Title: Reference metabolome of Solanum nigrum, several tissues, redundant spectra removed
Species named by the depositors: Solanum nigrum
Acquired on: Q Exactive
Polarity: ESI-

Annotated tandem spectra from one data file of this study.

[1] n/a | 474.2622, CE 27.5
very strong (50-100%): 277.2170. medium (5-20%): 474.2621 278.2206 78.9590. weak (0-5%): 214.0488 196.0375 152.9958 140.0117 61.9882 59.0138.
LPE 18:3, C23H42NO7P, [M-H]-; lysophosphatidylethanolamine by its class-specific fragments.
Annotated peaks: 78.9590 O3P- | 474.2621 C23H41NO7P- (precursor)

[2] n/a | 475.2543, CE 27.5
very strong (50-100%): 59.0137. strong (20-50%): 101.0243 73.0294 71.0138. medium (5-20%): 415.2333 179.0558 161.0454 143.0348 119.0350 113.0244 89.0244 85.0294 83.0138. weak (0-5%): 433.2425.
Level 3: related to the [M+CH3COO]- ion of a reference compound, CC(O)C=CC1C(C)C(OC2OC(CO)C(O)C(O)C2O)C(O)CC1(C)C, with +C2H2 (+26.0157 Da). Likely C21H36O8, observed as [M+CH3COO]-. Probably C2H2 more (two carbons and a double bond); the site is not known. The scaffold is a hypothesis.
Annotated peaks: 59.0137 C2H3O2- | 71.0138 C3H3O2- | 73.0294 C3H5O2- | 83.0138 C4H3O2- | 85.0294 C4H5O2- | 89.0244 C3H5O3- | 101.0243 C4H5O3- | 113.0244 C5H5O3- | 143.0348 C6H7O4- | 161.0454 C6H9O5-

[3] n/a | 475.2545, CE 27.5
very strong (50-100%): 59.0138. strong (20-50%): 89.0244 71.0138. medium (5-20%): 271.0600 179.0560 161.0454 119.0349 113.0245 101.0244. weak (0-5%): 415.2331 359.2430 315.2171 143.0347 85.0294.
The ion is C23H39O10-. Estimated probability 0.99.
Annotated peaks: 59.0138 C2H3O2- | 71.0138 C3H3O2- | 89.0244 C3H5O3- | 101.0244 C4H5O3- | 113.0245 C5H5O3- | 119.0349 C4H7O4- | 161.0454 C6H9O5- | 179.0560 C6H11O6-

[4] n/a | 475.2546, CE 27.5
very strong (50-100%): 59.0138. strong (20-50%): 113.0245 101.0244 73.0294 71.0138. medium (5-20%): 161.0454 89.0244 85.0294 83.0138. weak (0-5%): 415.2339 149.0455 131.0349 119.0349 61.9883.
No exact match. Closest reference: a known compound, CC(O)C=CC1C(C)C(OC2OC(CO)C(O)C(O)C2O)C(O)CC1(C)C ([M+CH3COO]- 449.2392), shifted by +26.0157 (+C2H2). Likely C21H36O8, observed as [M+CH3COO]-. Most simply C2H2 more (two carbons and a double bond), position undetermined. The scaffold is a hypothesis.
Annotated peaks: 59.0138 C2H3O2- | 71.0138 C3H3O2- | 73.0294 C3H5O2- | 83.0138 C4H3O2- | 85.0294 C4H5O2- | 89.0244 C3H5O3- | 101.0244 C4H5O3- | 113.0245 C5H5O3- | 161.0454 C6H9O5- | 415.2339 C21H35O8- loss of C2H4O2

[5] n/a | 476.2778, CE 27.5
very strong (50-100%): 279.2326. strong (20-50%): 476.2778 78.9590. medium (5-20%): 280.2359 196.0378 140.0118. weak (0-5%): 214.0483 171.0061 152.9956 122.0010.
lysophosphatidylethanolamine; LPE 18:2; C23H44NO7P; [M-H]-. Double-bond position and branching are not determined.
Annotated peaks: 78.9590 O3P- | 140.0118 C2H7NO4P- | 196.0378 C5H11NO5P- | 476.2778 C23H43NO7P- (precursor)

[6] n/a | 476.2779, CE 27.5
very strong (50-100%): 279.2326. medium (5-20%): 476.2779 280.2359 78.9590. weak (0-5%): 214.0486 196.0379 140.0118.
Lipid: LPE 18:2 (C23H44NO7P, [M-H]-).
Annotated peaks: 78.9590 O3P- | 476.2779 C23H43NO7P- (precursor)

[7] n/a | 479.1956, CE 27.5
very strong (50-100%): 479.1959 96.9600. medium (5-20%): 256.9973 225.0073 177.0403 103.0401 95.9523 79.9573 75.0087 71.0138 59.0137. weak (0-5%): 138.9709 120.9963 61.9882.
The ion is C21H35O10S-. Estimated probability 0.94.
Annotated peaks: 59.0137 C2H3O2- | 71.0138 C3H3O2- | 75.0087 C2H3O3- | 96.9600 HO4S- | 103.0401 C4H7O3- | 120.9963 C3H5O3S- | 177.0403 C6H9O6- | 225.0073 C6H9O7S- | 256.9973 C6H9O9S- | 479.1959 C21H35O10S- (precursor)

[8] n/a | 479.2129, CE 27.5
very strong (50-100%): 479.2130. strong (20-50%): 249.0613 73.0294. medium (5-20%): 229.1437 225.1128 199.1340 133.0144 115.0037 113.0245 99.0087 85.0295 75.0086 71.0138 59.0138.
C21H35O12-; most likely C21H36O12 as [M-H]-. No structure assigned. Estimated probability 0.98.
Annotated peaks: 59.0138 C2H3O2- | 71.0138 C3H3O2- | 73.0294 C3H5O2- | 75.0086 C2H3O3- | 85.0295 C4H5O2- | 99.0087 C4H3O3- | 113.0245 C5H5O3- | 115.0037 C4H3O4- | 133.0144 C4H5O5- | 199.1340 C11H19O3- | 479.2130 C21H35O12- (precursor)

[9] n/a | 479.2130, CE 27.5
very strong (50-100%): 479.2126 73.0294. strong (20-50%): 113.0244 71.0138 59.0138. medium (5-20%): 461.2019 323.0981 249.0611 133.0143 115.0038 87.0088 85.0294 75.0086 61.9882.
The ion is C21H35O12-. Estimated probability 1.00.
Annotated peaks: 59.0138 C2H3O2- | 71.0138 C3H3O2- | 73.0294 C3H5O2- | 75.0086 C2H3O3- | 85.0294 C4H5O2- | 87.0088 C3H3O3- | 113.0244 C5H5O3- | 115.0038 C4H3O4- | 133.0143 C4H5O5- | 479.2126 C21H35O12- (precursor)

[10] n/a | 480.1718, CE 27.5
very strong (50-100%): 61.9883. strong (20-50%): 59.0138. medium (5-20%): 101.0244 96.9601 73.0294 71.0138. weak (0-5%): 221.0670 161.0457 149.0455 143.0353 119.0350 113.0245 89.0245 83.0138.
Level 4: C19H30NO13-.
Annotated peaks: 59.0138 C2H3O2- | 71.0138 C3H3O2- | 73.0294 C3H5O2- | 101.0244 C4H5O3- | 113.0245 C5H5O3- | 161.0457 C6H9O5-

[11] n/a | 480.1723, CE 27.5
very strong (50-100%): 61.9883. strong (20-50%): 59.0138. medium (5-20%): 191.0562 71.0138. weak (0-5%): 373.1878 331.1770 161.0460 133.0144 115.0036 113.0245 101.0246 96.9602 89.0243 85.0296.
The ion is best explained as C19H30NO13-.
Annotated peaks: 59.0138 C2H3O2- | 71.0138 C3H3O2- | 191.0562 C7H11O6-

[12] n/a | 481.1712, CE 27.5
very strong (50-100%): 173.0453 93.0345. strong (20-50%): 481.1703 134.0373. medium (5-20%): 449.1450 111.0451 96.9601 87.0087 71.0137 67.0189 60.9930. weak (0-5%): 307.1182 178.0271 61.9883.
C23H29O11-; most likely C23H30O11 as [M-H]-. No structure assigned. Estimated probability 0.95.
Annotated peaks: 60.9930 CHO3- | 67.0189 C4H3O- | 71.0137 C3H3O2- | 87.0087 C3H3O3- | 93.0345 C6H5O- | 111.0451 C6H7O2- | 134.0373 C8H6O2-• | 173.0453 C7H9O5- | 481.1703 C23H29O11- (precursor)
